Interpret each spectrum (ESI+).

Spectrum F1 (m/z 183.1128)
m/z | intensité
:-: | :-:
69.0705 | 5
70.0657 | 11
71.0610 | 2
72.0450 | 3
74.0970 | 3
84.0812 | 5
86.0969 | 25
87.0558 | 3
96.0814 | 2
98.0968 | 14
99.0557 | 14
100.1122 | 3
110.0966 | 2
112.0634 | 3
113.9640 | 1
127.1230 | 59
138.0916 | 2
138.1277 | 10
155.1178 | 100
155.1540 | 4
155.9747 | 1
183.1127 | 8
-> Ion formula C9H15N2O2+; adduct and structure open. Class: Carboxylic acids and derivatives. Elutes at 2.1 min.
Assigned peaks: 69.0705: C5H9+; 70.0657: C4H8N+; 84.0812: C5H10N+ (C4H5NO2 lost); 86.0969: C5H12N+ (C4H3NO2 lost); 98.0968: C6H12N+ (C3H3NO2 lost); 99.0557: C4H7N2O+ (C5H8O lost); 127.1230: C7H15N2+ (C2O2 lost); 155.1178: C8H15N2O+ (CO lost); 183.1127: C9H15N2O2+ (precursor)
Chance of each structure for C9H14N2O2 [M+H]+: Cyclo(dehydroala-Leu), C=C1NC(=O)C(CC(C)C)NC1=O (0.22); Cyclo-(dehydroAla-Ile), C=C1NC(=O)C(C(C)CC)NC1=O (0.04); none of these (0.74)

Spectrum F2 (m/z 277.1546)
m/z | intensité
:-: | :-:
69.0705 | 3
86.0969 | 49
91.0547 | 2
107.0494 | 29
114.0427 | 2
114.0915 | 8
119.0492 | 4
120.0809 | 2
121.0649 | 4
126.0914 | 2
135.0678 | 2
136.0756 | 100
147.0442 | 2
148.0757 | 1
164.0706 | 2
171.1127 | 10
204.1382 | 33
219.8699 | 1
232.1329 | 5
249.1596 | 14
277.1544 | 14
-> Putatively Cyclo(Tyr-Leu) (C15H20N2O3, [M+H]+): CC(C)CC1NC(=O)C(Cc2ccc(O)cc2)NC1=O Regioisomers cannot be ruled out by MS2. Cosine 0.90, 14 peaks. Elutes at 2.4 min.
Assigned peaks: 69.0705: C5H9+; 86.0969: C5H12N+; 91.0547: C7H7+; 107.0494: C7H7O+; 114.0915: C6H12NO+; 119.0492: C8H7O+; 121.0649: C8H9O+; 126.0914: C7H12NO+; 136.0756: C8H10NO+; 147.0442: C9H7O2+; 148.0757: C9H10NO+; 164.0706: C9H10NO2+; 171.1127: C8H15N2O2+; 204.1382: C13H18NO+ (C2H3NO2 lost); 232.1329: C14H18NO2+ (CH3NO lost); 249.1596: C14H21N2O2+ (CO lost); 277.1544: C15H21N2O3+ (precursor)

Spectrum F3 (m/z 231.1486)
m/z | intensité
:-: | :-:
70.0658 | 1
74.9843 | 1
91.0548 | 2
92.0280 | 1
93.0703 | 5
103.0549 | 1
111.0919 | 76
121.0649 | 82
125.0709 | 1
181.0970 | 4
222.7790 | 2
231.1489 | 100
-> Ion formula C14H19N2O+; adduct and structure open. Elutes at 2.2 min.
Assigned peaks: 93.0703: C7H9+; 111.0919: C6H11N2+; 121.0649: C8H9O+; 231.1489: C14H19N2O+ (precursor)

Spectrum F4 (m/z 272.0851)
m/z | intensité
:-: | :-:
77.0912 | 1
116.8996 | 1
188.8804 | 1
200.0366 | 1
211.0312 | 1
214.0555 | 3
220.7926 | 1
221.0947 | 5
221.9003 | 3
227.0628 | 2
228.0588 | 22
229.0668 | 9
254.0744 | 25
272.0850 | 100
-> Ion C14H14N3OS+, likely [M+H]+ of C14H13N3OS; structure open. Elutes at 2.4 min.
Assigned peaks: 214.0555: C12H10N2S+•; 221.0947: C14H11N3+•; 228.0588: C12H10N3S+ (C2H4O lost); 229.0668: C12H11N3S+•; 254.0744: C14H12N3S+ (H2O lost); 272.0850: C14H14N3OS+ (precursor)

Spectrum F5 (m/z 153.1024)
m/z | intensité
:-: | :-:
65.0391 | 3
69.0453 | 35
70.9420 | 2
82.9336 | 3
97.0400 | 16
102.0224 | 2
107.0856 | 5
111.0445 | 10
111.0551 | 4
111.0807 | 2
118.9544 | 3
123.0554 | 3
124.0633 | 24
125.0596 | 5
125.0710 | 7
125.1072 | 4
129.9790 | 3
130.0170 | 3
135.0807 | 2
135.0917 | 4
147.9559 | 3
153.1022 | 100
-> Ion formula C8H13N2O+; adduct and structure open. Elutes at 2.3 min.
Assigned peaks: 65.0391: C5H5+ (C3H8N2O lost); 69.0453: C3H5N2+ (C5H8O lost); 97.0400: C4H5N2O+ (C4H8 lost); 111.0551: C5H7N2O+ (C3H6 lost); 111.0807: C7H11O+ (CH2N2 lost); 123.0554: C6H7N2O+ (C2H6 lost); 124.0633: C6H8N2O+•; 125.0710: C6H9N2O+ (C2H4 lost); 125.1072: C7H13N2+ (CO lost); 135.0917: C8H11N2+ (H2O lost); 153.1022: C8H13N2O+ (precursor)

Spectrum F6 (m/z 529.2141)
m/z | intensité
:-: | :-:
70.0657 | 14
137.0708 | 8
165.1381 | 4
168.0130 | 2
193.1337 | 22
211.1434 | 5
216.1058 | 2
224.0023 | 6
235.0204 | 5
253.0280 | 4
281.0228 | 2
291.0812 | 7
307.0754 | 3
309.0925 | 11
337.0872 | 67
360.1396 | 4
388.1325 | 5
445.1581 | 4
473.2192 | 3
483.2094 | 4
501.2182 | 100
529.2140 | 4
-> No annotation. Elutes at 2.2 min.

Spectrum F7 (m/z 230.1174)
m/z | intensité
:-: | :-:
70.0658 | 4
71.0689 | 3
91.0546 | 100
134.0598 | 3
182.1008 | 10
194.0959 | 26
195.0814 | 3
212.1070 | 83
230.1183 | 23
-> Ion C14H16NO2+, likely [M+H]+ of C14H15NO2; structure open. Elutes at 2.4 min.
Assigned peaks: 91.0546: C7H7+; 194.0959: C14H12N+ (2 H2O lost); 212.1070: C14H14NO+ (H2O lost); 230.1183: C14H16NO2+ (precursor)

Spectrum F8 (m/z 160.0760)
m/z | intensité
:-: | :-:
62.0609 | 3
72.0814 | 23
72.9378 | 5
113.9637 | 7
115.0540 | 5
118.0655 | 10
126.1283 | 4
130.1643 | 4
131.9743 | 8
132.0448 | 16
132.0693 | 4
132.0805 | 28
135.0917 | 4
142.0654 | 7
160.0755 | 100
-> Ion formula C10H10NO+; adduct and structure open. Elutes at 2.2 min.
Assigned peaks: 115.0540: C9H7+ (CH3NO lost); 118.0655: C8H8N+ (C2H2O lost); 132.0448: C8H6NO+ (C2H4 lost); 132.0805: C9H10N+ (CO lost); 142.0654: C10H8N+ (H2O lost); 160.0755: C10H10NO+ (precursor)
Chance of each structure for C10H9NO [M+H]+: Indole-3-acetaldehyde, O=CCc1c[nH]c2ccccc12 (0.38); none of these (0.62)

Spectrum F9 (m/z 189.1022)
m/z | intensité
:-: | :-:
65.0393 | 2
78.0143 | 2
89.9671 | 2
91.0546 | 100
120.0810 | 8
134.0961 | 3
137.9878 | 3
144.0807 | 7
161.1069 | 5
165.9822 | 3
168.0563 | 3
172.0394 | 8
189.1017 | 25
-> Ion C11H13N2O+, likely [M+H]+ of C11H12N2O; structure open. Elutes at 2.1 min.
Assigned peaks: 91.0546: C7H7+ (C4H6N2O lost); 120.0810: C8H10N+ (C3H3NO lost); 144.0807: C10H10N+ (CH3NO lost); 161.1069: C10H13N2+ (CO lost); 189.1017: C11H13N2O+ (precursor)
Chance of each structure for C11H12N2O [M+H]+: (1-benzylimidazol-2-yl)methanol, OCc1nccn1Cc1ccccc1 (0.12); none of these (0.88)

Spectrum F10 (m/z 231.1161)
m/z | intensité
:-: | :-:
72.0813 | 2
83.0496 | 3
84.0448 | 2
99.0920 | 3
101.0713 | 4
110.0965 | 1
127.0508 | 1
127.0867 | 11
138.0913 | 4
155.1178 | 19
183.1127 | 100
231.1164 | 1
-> Ion formula C10H19N2O2S+; adduct and structure open. Elutes at 2.3 min.
Assigned peaks: 101.0713: C4H9N2O+; 127.0867: C6H11N2O+; 155.1178: C8H15N2O+ (C2H4OS lost); 183.1127: C9H15N2O2+ (CH4S lost); 231.1164: C10H19N2O2S+ (precursor)

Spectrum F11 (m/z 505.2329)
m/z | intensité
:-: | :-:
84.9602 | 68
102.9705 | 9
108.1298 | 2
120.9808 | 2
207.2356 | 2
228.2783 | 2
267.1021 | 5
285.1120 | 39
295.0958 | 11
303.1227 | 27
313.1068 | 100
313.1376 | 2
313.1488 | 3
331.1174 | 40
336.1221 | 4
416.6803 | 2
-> No annotation. Elutes at 2.3 min.

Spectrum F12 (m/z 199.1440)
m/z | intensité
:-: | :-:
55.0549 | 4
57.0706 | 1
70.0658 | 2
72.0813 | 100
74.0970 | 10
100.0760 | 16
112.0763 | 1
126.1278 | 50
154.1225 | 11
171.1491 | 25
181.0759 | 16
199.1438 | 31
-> Ion formula C10H19N2O2+; adduct and structure open. Elutes at 2.2 min.
Assigned peaks: 55.0549: C4H7+; 72.0813: C4H10N+; 74.0970: C4H12N+; 100.0760: C5H10NO+ (C5H9NO lost); 126.1278: C8H16N+ (C2H3NO2 lost); 154.1225: C9H16NO+ (CH3NO lost); 171.1491: C9H19N2O+ (CO lost); 199.1438: C10H19N2O2+ (precursor)

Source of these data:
Organism: Escherichia coli
Instrument: Q Exactive HF
Study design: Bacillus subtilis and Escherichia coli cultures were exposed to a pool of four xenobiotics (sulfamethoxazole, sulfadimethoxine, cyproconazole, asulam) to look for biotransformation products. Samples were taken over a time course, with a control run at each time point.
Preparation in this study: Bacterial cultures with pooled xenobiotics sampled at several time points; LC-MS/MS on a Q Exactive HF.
Time: time point 5
Method: Q Exactive HF
Dataset: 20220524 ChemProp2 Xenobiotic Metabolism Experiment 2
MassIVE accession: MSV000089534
